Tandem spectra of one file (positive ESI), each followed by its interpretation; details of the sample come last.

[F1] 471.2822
211.1444(100) = C11H19N2O2+
358.1976(90) = C16H28N3O6+
183.1494(59) = C10H19N2O+
471.2820(51) = C22H39N4O7+ precursor
128.0820(19) = C5H10N3O+
261.1449(18) = C11H21N2O5+
297.1448(13) = C14H21N2O5+
359.2012(10)
359.1567(10) = C14H23N4O7+
129.1024(10)
Annotation?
Ion C22H39N4O7+, likely [M+H]+ of C22H38N4O7; structure open. Class: Polypeptides. Estimated probability 0.96. It comes off at 2.2 min.

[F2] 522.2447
486.2240(100) = C25H32N3O7+ (2 H2O lost)
438.2267(21) = C23H34O8+•
232.1183(19) = C10H18NO5+
487.2272(16)
360.1923(15) = C19H26N3O4+
214.1075(13) = C10H16NO4+
307.1290(9) = C15H19N2O5+
468.2381(8)
263.1393(8) = C14H19N2O3+
279.1343(7) = C14H19N2O4+
Annotation?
Ion C25H36N3O9+, likely [M+H]+ of C25H35N3O9; structure open. Estimated probability 0.93. It comes off at 2.2 min.

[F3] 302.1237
238.1076(100) = C12H16NO4+ (CH2O2 + H2O lost)
256.1179(36) = C12H18NO5+ (CH2O2 lost)
139.0390(35) = C7H7O3+
118.0863(35) = C5H12NO2+
256.0968(26)
167.0341(20) = C8H7O4+
220.0971(16) = C12H14NO3+ (CH6O4 lost)
194.1177(10) = C11H16NO2+
284.1127(10) = C13H18NO6+ (H2O lost)
266.1025(9) = C13H16NO5+ (2 H2O lost)
Annotation?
Ion C13H20NO7+, likely [M+H]+ of C13H19NO7; structure open. Class: Carboxylic acids and derivatives. Estimated probability 0.98. It comes off at 2.2 min.

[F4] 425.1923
341.1501(100) = C19H21N2O4+ (CH8O4 lost)
389.1712(91) = C20H25N2O6+ (2 H2O lost)
263.1394(17) = C14H19N2O3+
116.0708(12) = C5H10NO2+
390.1747(12)
342.1535(12)
264.1234(10) = C14H18NO4+
407.1818(8) = C20H27N2O7+ (H2O lost)
371.1607(7) = C20H23N2O5+ (3 H2O lost)
305.1499(5) = C16H21N2O4+
Which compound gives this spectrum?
Ion C20H29N2O8+, likely [M+H]+ of C20H28N2O8; structure open. Class: Carboxylic acids and derivatives. Estimated probability 0.98. It comes off at 2.2 min.
Candidates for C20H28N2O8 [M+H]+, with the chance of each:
  16% O=C(CNC(Cc1ccccc1)C(=O)N1CCCC1C(=O)O)C(O)C(O)C(O)CO (in silico)
  3% O=C(O)C1CCCN1C(=O)C(Cc1ccccc1)NCC1(O)OC(CO)C(O)C1O (in silico)
  81% none of these

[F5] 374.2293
225.1237(100) = C11H17N2O3+
129.1023(32)
356.2184(11) = C17H30N3O5+ (H2O lost)
374.2289(11) = C17H32N3O6+ precursor
260.1972(9) = C12H26N3O3+
243.1342(9) = C11H19N2O4+
261.1449(9) = C11H21N2O5+
226.1272(6)
147.1129(5) = C6H15N2O2+
207.1131(4)
Best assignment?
Ion C17H32N3O6+, likely [M+H]+ of C17H31N3O6; structure open. Estimated probability 0.95. It comes off at 2.3 min.

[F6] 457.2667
227.1029(100) = C10H15N2O4+
212.0920(36) = C10H14NO4+
199.1079(35) = C9H15N2O3+
326.1714(28) = C15H24N3O5+
342.2027(16) = C16H28N3O5+
225.1236(15) = C11H17N2O3+
231.1707(13) = C11H23N2O3+
129.1023(11)
324.1924(10) = C16H26N3O4+
215.1394(10) = C10H19N2O3+
Identity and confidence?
Ion C21H37N4O7+, likely [M+H]+ of C21H36N4O7; structure open. Estimated probability 0.97. It comes off at 2.3 min.

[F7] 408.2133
225.1237(100) = C11H17N2O3+
129.1023(44)
199.0868(12) = C12H11N2O+
147.1130(11) = C6H15N2O2+
408.2144(9) = C20H30N3O6+ precursor
130.0865(8) = C6H12NO2+
243.1342(8) = C11H19N2O4+
120.0809(8)
390.2020(7) = C20H28N3O5+ (H2O lost)
228.1233(7) = C11H18NO4+
Which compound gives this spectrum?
Ion C20H30N3O6+, likely [M+H]+ of C20H29N3O6; structure open. Estimated probability 0.96. It comes off at 2.3 min.

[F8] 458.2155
212.0920(100) = C10H14NO4+
227.1030(17) = C10H15N2O4+
184.0970(14) = C9H14NO3+
128.1071(9) = C7H14NO+
199.1080(7) = C9H15N2O3+
213.0956(7)
311.1606(6) = C15H23N2O5+
129.1024(6)
288.1558(4)
326.1712(4)
Identity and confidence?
Ion C20H32N3O9+, likely [M+H]+ of C20H31N3O9; structure open. Estimated probability 0.92. It comes off at 2.3 min.

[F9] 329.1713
116.0707(100) = C5H10NO2+
186.1127(25) = C9H16NO3+
212.0920(22) = C10H14NO4+
214.1076(12) = C10H16NO4+
169.1338(8) = C9H17N2O+
168.1022(6) = C9H14NO2+
197.1286(4) = C10H17N2O2+
117.0740(3)
229.1550(3)
283.1651(3)
Which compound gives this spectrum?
Ion C15H25N2O6+, likely [M+H]+ of C15H24N2O6; structure open. Estimated probability 0.94. It comes off at 2.4 min.

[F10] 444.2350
398.2292(100) = C19H32N3O6+ (CH2O2 lost)
444.2346(89) = C20H34N3O8+ precursor
285.1450(28) = C13H21N2O5+
129.1024(27)
295.1294(22) = C14H19N2O5+
380.2186(15) = C19H30N3O5+ (CH2O2 + H2O lost)
399.2327(15)
331.1504(13) = C14H23N2O7+
298.1291(12) = C14H20NO6+
254.1391(12) = C13H20NO4+
Identity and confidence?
Ion C20H34N3O8+, likely [M+H]+ of C20H33N3O8; structure open. Estimated probability 0.92. It comes off at 2.5 min.

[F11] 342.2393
229.1550(100) = C11H21N2O3+
183.1494(11) = C10H19N2O+
211.1443(10) = C11H19N2O2+
342.2390(7) = C17H32N3O4+ precursor
230.1585(7)
228.1210(4)
229.0826(2)
183.0766(1)
126.0551(1) = C6H8NO2+
132.1020(1) = C6H14NO2+
Which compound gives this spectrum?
Level 2: diprotin A | C17H31N3O4 | [M+H]+ | CCC(C)C(N)C(=O)N1CCCC1C(=O)NC(C(=O)O)C(C)CC A positional isomer or stereoisomer could give the same spectrum. It comes off at 2.5 min.

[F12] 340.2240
209.1287(100) = C11H17N2O2+
153.1389(90) = C9H17N2+
181.1338(73) = C10H17N2O+
340.2236(22) = C17H30N3O4+ precursor
243.1707(21) = C12H23N2O3+ (C5H7NO lost)
168.1579(18)
181.0974(18) = C9H13N2O2+
132.1021(17) = C6H14NO2+
196.1529(17)
224.1480(16)
Identity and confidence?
Ion C17H30N3O4+, likely [M+H]+ of C17H29N3O4; structure open. Estimated probability 0.95. It comes off at 2.5 min.

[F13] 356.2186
356.2184(100) = C17H30N3O5+ precursor
225.1237(97) = C11H17N2O3+
243.1343(63) = C11H19N2O4+
210.1491(40) = C12H20NO2+
112.0871(39) = C5H10N3+
339.1921(31) = C17H27N2O5+ (NH3 lost)
162.1028(21) = C9H12N3+
208.0971(20) = C11H14NO3+
129.1024(20)
310.2130(20) = C16H28N3O3+ (CH2O2 lost)
Which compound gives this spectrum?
Composition C17H30N3O5+; not identified further. Estimated probability 0.99. It comes off at 2.5 min.

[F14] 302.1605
182.1178(100) = C10H16NO2+
302.1604(96) = C14H24NO6+ precursor
200.1283(59) = C10H18NO3+
114.0551(33) = C5H8NO2+
103.0391(32) = C4H7O3+
143.1181(18)
228.1235(16) = C11H18NO4+ (C3H6O2 lost)
189.0760(16) = C8H13O5+
139.0391(15) = C7H7O3+
283.1080(15)
What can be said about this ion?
Composition C14H24NO6+; not identified further. Estimated probability 0.99. It comes off at 2.5 min.

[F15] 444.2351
398.2292(100) = C19H32N3O6+ (CH2O2 lost)
444.2345(33) = C20H34N3O8+ precursor
252.1235(15) = C13H18NO4+
399.2324(13)
298.1290(11) = C14H20NO6+
354.2391(10) = C18H32N3O4+ (C2H2O4 lost)
295.1292(10) = C14H19N2O5+
380.2185(9) = C19H30N3O5+ (CH2O2 + H2O lost)
129.1024(8)
267.1343(7) = C13H19N2O4+
Which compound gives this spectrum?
Ion C20H34N3O8+, likely [M+H]+ of C20H33N3O8; structure open. Estimated probability 0.93. It comes off at 2.5 min.

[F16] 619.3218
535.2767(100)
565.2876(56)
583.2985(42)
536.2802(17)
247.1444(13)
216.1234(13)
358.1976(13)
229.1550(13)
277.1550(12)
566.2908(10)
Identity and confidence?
Not annotated. It comes off at 2.6 min.

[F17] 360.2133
201.1236(100) = C9H17N2O3+
217.1339(73) = C13H17N2O+
263.1394(47) = C14H19N2O3+ (C2H11NO3 lost)
229.1187(44) = C10H17N2O4+
213.1237(35) = C10H17N2O3+
247.1292(34) = C10H19N2O5+
245.1288(31) = C14H17N2O2+
183.1131(20) = C9H15N2O2+
229.1550(19) = C11H21N2O3+
116.0707(17) = C5H10NO2+
What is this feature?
Ion C16H30N3O6+, likely [M+H]+ of C16H29N3O6; structure open. Estimated probability 0.96. It comes off at 2.6 min.

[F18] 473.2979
214.1076(100) = C10H16NO4+
473.2975(97) = C22H41N4O7+ precursor
225.1237(82) = C11H17N2O3+
129.1024(53)
356.2185(47) = C17H30N3O5+
147.1130(45) = C6H15N2O2+
260.1973(30) = C12H26N3O3+
243.1343(28) = C11H19N2O4+
228.1235(27) = C11H18NO4+
342.2030(23) = C16H28N3O5+
Which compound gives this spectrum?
Ion C22H41N4O7+, likely [M+H]+ of C22H40N4O7; structure open. Estimated probability 0.91. It comes off at 2.6 min.

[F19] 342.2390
229.1550(100) = C11H21N2O3+
183.1494(27) = C10H19N2O+
211.1443(17) = C11H19N2O2+
118.0863(17) = C5H12NO2+
197.1286(16) = C10H17N2O2+
342.2391(11) = C17H32N3O4+ precursor
230.1585(8)
129.0659(2)
184.1528(2)
132.1020(1)
Identity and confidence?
diprotin A, CCC(C)C(N)C(=O)N1CCCC1C(=O)NC(C(=O)O)C(C)CC or a close isomer (C17H31N3O4, [M+H]+). Class: Carboxylic acids and derivatives. Estimated probability 0.95. It comes off at 2.7 min.
Candidates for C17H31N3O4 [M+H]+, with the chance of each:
  19% diprotin A, CCC(C)C(N)C(=O)N1CCCC1C(=O)NC(C(=O)O)C(C)CC
  7% Leu-Pro-Ile, CCC(C)C(NC(=O)C1CCCN1C(=O)C(N)CC(C)C)C(=O)O
  6% Ile-Pro-Leu, CCC(C)C(N)C(=O)N1CCCC1C(=O)NC(CC(C)C)C(=O)O
  5% Leu-Pro-Leu, CC(C)CC(N)C(=O)N1CCCC1C(=O)NC(CC(C)C)C(=O)O
  63% none of these

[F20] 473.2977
225.1237(100) = C11H17N2O3+
129.1024(54)
473.2978(49) = C22H41N4O7+ precursor
342.2030(41) = C16H28N3O5+
286.1290(40) = C13H20NO6+
228.1235(31) = C11H18NO4+
243.1344(28) = C11H19N2O4+
214.1077(26) = C10H16NO4+
324.1924(22) = C16H26N3O4+
382.1980(20) = C20H30O7+•
What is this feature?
Ion C22H41N4O7+, likely [M+H]+ of C22H40N4O7; structure open. Estimated probability 0.93. It comes off at 2.7 min.

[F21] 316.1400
252.1234(100) = C13H18NO4+ (CH2O2 + H2O lost)
214.0713(57) = C9H12NO5+
232.0819(50) = C9H14NO6+ (C5H8O lost)
139.0391(34) = C7H7O3+
132.1021(34) = C6H14NO2+
168.0658(27) = C8H10NO3+
186.0763(25) = C8H12NO4+
167.0341(22) = C8H7O4+
184.0607(20) = C8H10NO4+
270.1340(20) = C13H20NO5+ (CH2O2 lost)
Which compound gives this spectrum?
Ion C14H22NO7+, likely [M+H]+ of C14H21NO7; structure open. Estimated probability 0.97. It comes off at 2.7 min.

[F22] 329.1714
311.1605(100) = C15H23N2O5+ (H2O lost)
229.1551(97) = C11H21N2O3+
212.0920(49) = C10H14NO4+
241.1550(43) = C12H21N2O3+ (C3H4O3 lost)
184.0970(33) = C9H14NO3+
265.1550(31) = C14H21N2O3+ (CH2O2 + H2O lost)
152.0708(22) = C8H10NO2+
239.1757(21) = C13H23N2O2+ (C2H2O4 lost)
132.1021(19) = C6H14NO2+
230.1586(17)
What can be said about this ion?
Ion C15H25N2O6+, likely [M+H]+ of C15H24N2O6; structure open. Estimated probability 0.99. It comes off at 2.7 min.

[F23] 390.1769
288.1082(100) = C12H18NO7+
270.0976(66) = C12H16NO6+
252.1234(64) = C13H18NO4+
372.1659(47) = C17H26NO8+ (H2O lost)
208.1335(46) = C12H18NO2+
186.0763(42) = C8H12NO4+
326.1602(26) = C16H24NO6+ (CH2O2 + H2O lost)
270.1339(25) = C13H20NO5+
168.0658(22) = C8H10NO3+
234.1129(20)
What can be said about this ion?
Ion C17H28NO9+, likely [M+H]+ of C17H27NO9; structure open. Class: Carboxylic acids and derivatives. Estimated probability 0.98. It comes off at 2.7 min.

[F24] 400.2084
212.0920(100) = C10H14NO4+
356.2185(34) = C17H30N3O5+ (CO2 lost)
338.2079(32) = C17H28N3O4+ (CH2O3 lost)
225.1237(28) = C11H17N2O3+
243.1343(24) = C11H19N2O4+
184.0971(20) = C9H14NO3+
129.1024(16)
311.1605(15) = C15H23N2O5+ (C3H7NO2 lost)
164.1073(14) = C10H14NO+
182.1178(12) = C10H16NO2+
What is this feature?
Best ion formula, uncertain: C18H30N3O7+. Estimated probability 0.72. It comes off at 2.7 min.

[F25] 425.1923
305.1500(100) = C16H21N2O4+
112.0758(92) = C6H10NO+
389.1714(77) = C20H25N2O6+ (2 H2O lost)
263.1395(40) = C14H19N2O3+
425.1906(28) = C20H29N2O8+ precursor
390.1747(11)
306.1534(10)
232.1183(6) = C10H18NO5+
259.1444(6) = C15H19N2O2+
196.0970(6) = C10H14NO3+
Which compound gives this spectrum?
Ion C20H29N2O8+, likely [M+H]+ of C20H28N2O8; structure open. Class: Carboxylic acids and derivatives. Estimated probability 0.99. It comes off at 2.7 min.

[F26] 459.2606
360.1924(100) = C19H26N3O4+ (C5H9NO lost)
169.1338(72) = C9H17N2O+
197.1287(58) = C10H17N2O2+
263.1394(53) = C14H19N2O3+
212.0920(22) = C10H14NO4+
361.1956(13)
368.2185(13) = C18H30N3O5+ (C6H5N lost)
184.0971(11) = C9H14NO3+
369.2219(7)
126.0551(6) = C6H8NO2+
What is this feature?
Ion C24H35N4O5+, likely [M+H]+ of C24H34N4O5; structure open. Class: Polypeptides. Estimated probability 0.96. It comes off at 2.8 min.
Candidates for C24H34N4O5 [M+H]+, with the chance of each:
  23% CC(C)C(N)C(=O)N1CCCC1C(=O)N1CCCC1C(=O)NC(Cc1ccccc1)C(=O)O (in silico)
  77% none of these

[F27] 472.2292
212.0920(100) = C10H14NO4+
245.1136(18) = C10H17N2O5+
184.0971(13) = C9H14NO3+
213.0956(7)
325.1762(5) = C16H25N2O5+
129.1023(3)
311.1606(3)
183.1495(3)
211.1445(3)
292.1184(3)
Identity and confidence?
Ion C21H34N3O9+, likely [M+H]+ of C21H33N3O9; structure open. Estimated probability 0.94. It comes off at 2.8 min.

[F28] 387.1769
212.0920(100) = C10H14NO4+
256.0819(80) = C11H14NO6+
341.1710(49) = C16H25N2O6+ (CH2O2 lost)
184.0971(38) = C9H14NO3+
148.0606(38) = C5H10NO4+
228.0870(36) = C10H14NO5+
270.1339(35) = C13H20NO5+
210.0764(34) = C10H12NO4+
295.1656(28) = C15H23N2O4+ (C2H4O4 lost)
132.1021(28) = C6H14NO2+
Best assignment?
Ion C17H27N2O8+, likely [M+H]+ of C17H26N2O8; structure open. Class: Carboxylic acids and derivatives. Estimated probability 0.89. It comes off at 2.8 min.

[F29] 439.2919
326.2077(100) = C16H28N3O4+
183.1494(54) = C10H19N2O+
211.1443(50) = C11H19N2O2+
229.1549(44) = C11H21N2O3+
327.2111(11)
126.0550(7) = C6H8NO2+
439.2919(6) = C22H39N4O5+ precursor
212.1478(3)
184.1527(3)
230.1585(3)
Best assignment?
Ion C22H39N4O5+, likely [M+H]+ of C22H38N4O5; structure open. Class: Polypeptides. Estimated probability 1.00. It comes off at 2.8 min.
Candidates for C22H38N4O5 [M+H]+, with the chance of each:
  9% CC(C)CC(N)C(=O)N1CCCC1C(=O)N1CCCC1C(=O)NC(CC(C)C)C(=O)O
  7% CCC(C)C(N)C(=O)N1CCCC1C(=O)N1CCCC1C(=O)NC(CC(C)C)C(=O)O (in silico)
  4% CCC(C)C(NC(=O)C1CCCN1C(=O)C1CCCN1C(=O)C(N)CC(C)C)C(=O)O (in silico)
  4% CCC(C)C(N)C(=O)N1CCCC1C(=O)N1CCCC1C(=O)NC(C(=O)O)C(C)CC (in silico)
  76% none of these

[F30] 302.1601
182.1179(100) = C10H16NO2+
302.1604(75) = C14H24NO6+ precursor
103.0391(28) = C4H7O3+
114.0551(27) = C5H8NO2+
256.1183(25) = C12H18NO5+ (C2H6O lost)
200.1283(17) = C10H18NO3+
228.1236(17) = C11H18NO4+ (C3H6O2 lost)
210.1128(11) = C11H16NO3+ (C3H8O3 lost)
212.1285(9) = C11H18NO3+ (C3H6O3 lost)
189.0761(9) = C8H13O5+
Annotation?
Composition C14H24NO6+; not identified further. Estimated probability 0.99. It comes off at 2.8 min.

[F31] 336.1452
200.0920(100) = C9H14NO4+
218.1027(78) = C9H16NO5+
144.0658(27) = C6H10NO3+
302.1604(27)
173.0812(23) = C8H13O4+
178.0866(20) = C10H12NO2+
290.1024(20) = C15H16NO5+ (C2H6O lost)
165.0549(17) = C9H9O3+
182.0814(15) = C9H12NO3+
272.0919(15) = C15H14NO4+ (C2H8O2 lost)
Which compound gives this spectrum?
Composition C17H22NO6+; not identified further. Estimated probability 0.98. It comes off at 2.8 min.

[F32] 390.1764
252.1234(100) = C13H18NO4+
208.1335(97) = C12H18NO2+
328.1759(55) = C16H26NO6+ (CH2O3 lost)
372.1660(40) = C17H26NO8+ (H2O lost)
259.0816(33) = C11H15O7+
326.1602(29) = C16H24NO6+ (CH2O2 + H2O lost)
139.0391(23) = C7H7O3+
270.1339(21) = C13H20NO5+
167.0341(21) = C8H7O4+
184.0607(20) = C8H10NO4+
What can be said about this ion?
Composition C17H28NO9+; not identified further. Estimated probability 0.99. It comes off at 2.8 min.

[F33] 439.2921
326.2077(100) = C16H28N3O4+
183.1494(54) = C10H19N2O+
211.1443(51) = C11H19N2O2+
229.1549(43) = C11H21N2O3+
327.2111(11)
126.0550(7) = C6H8NO2+
439.2917(6) = C22H39N4O5+ precursor
212.1479(4)
184.1528(3)
230.1585(3)
Which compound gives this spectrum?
Ion C22H39N4O5+, likely [M+H]+ of C22H38N4O5; structure open. Class: Polypeptides. Estimated probability 1.00. It comes off at 2.9 min.
Candidates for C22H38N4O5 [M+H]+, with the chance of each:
  9% CC(C)CC(N)C(=O)N1CCCC1C(=O)N1CCCC1C(=O)NC(CC(C)C)C(=O)O
  7% CCC(C)C(N)C(=O)N1CCCC1C(=O)N1CCCC1C(=O)NC(CC(C)C)C(=O)O (in silico)
  4% CCC(C)C(NC(=O)C1CCCN1C(=O)C1CCCN1C(=O)C(N)CC(C)C)C(=O)O (in silico)
  4% CCC(C)C(N)C(=O)N1CCCC1C(=O)N1CCCC1C(=O)NC(C(=O)O)C(C)CC (in silico)
  76% none of these

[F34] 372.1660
336.1444(100) = C17H22NO6+ (2 H2O lost)
120.0809(82)
208.1335(64) = C12H18NO2+
201.1387(62)
178.0864(46) = C10H12NO2+
213.1235(41)
337.1479(34)
252.1232(32) = C13H18NO4+
234.1127(31) = C13H16NO3+
257.1288(30)
Best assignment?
Ion C17H26NO8+, likely [M+H]+ of C17H25NO8; structure open. Estimated probability 0.90. It comes off at 2.9 min.

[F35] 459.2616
360.1923(100) = C19H26N3O4+ (C5H9NO lost)
169.1337(66) = C9H17N2O+
263.1393(55) = C14H19N2O3+
197.1286(53) = C10H17N2O2+
232.0972(15) = C13H14NO3+
361.1953(12)
459.2619(8) = C24H35N4O5+ precursor
136.0758(7) = C8H10NO+
120.0809(6)
278.1027(6) = C14H16NO5+
What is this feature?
Ion C24H35N4O5+, likely [M+H]+ of C24H34N4O5; structure open. Estimated probability 0.96. It comes off at 3.0 min.
Candidates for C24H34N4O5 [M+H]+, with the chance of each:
  23% CC(C)C(N)C(=O)N1CCCC1C(=O)N1CCCC1C(=O)NC(Cc1ccccc1)C(=O)O (in silico)
  77% none of these

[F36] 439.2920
326.2077(100) = C16H28N3O4+
183.1494(56) = C10H19N2O+
211.1443(51) = C11H19N2O2+
229.1550(42) = C11H21N2O3+
327.2112(10)
213.1236(9) = C10H17N2O3+
126.0551(7) = C6H8NO2+
439.2915(6) = C22H39N4O5+ precursor
212.1479(4)
184.1528(3)
What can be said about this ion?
Ion C22H39N4O5+, likely [M+H]+ of C22H38N4O5; structure open. Estimated probability 1.00. It comes off at 3.0 min.
Candidates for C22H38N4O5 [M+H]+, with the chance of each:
  9% CC(C)CC(N)C(=O)N1CCCC1C(=O)N1CCCC1C(=O)NC(CC(C)C)C(=O)O
  7% CCC(C)C(N)C(=O)N1CCCC1C(=O)N1CCCC1C(=O)NC(CC(C)C)C(=O)O (in silico)
  4% CCC(C)C(NC(=O)C1CCCN1C(=O)C1CCCN1C(=O)C(N)CC(C)C)C(=O)O (in silico)
  4% CCC(C)C(N)C(=O)N1CCCC1C(=O)N1CCCC1C(=O)NC(C(=O)O)C(C)CC (in silico)
  76% none of these

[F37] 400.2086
212.0919(100) = C10H14NO4+
310.2127(59) = C16H28N3O3+ (C2H2O4 lost)
256.1182(44) = C12H18NO5+
265.1550(32) = C14H21N2O3+
284.1132(21) = C13H18NO6+
184.0969(19) = C9H14NO3+
116.0707(18) = C5H10NO2+
336.1441(18) = C17H22NO6+ (CH8N2O lost)
120.0809(18)
178.0865(14) = C10H12NO2+
What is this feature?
Ion C18H30N3O7+, likely [M+H]+ of C18H29N3O7; structure open. Estimated probability 0.82. It comes off at 3.0 min.

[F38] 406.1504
120.0809(100)
323.1969(42)
268.0971(17) = C16H14NO3+
286.1076(17) = C16H16NO4+
242.1178(15) = C15H16NO2+
240.1024(12) = C15H14NO2+
371.2180(12)
406.1493(11) = C20H24NO8+ precursor
222.1128(11) = C12H16NO3+
319.1655(9)
Annotation?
Composition C20H24NO8+; not identified further. Estimated probability 0.91. It comes off at 3.0 min.

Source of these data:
Sample origin: Bradyrhizobium sp. CF659
Acquired on: Q Exactive
Extract: methanol-water (1:1)
Material: culture supernatant
Medium: R2A
Strain: Bradyrhizobium sp. CF659
Method: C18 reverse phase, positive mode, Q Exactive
Data set: Populus trees 153 microbial isolates
Keywords: Populus tree, Plant-microbiome
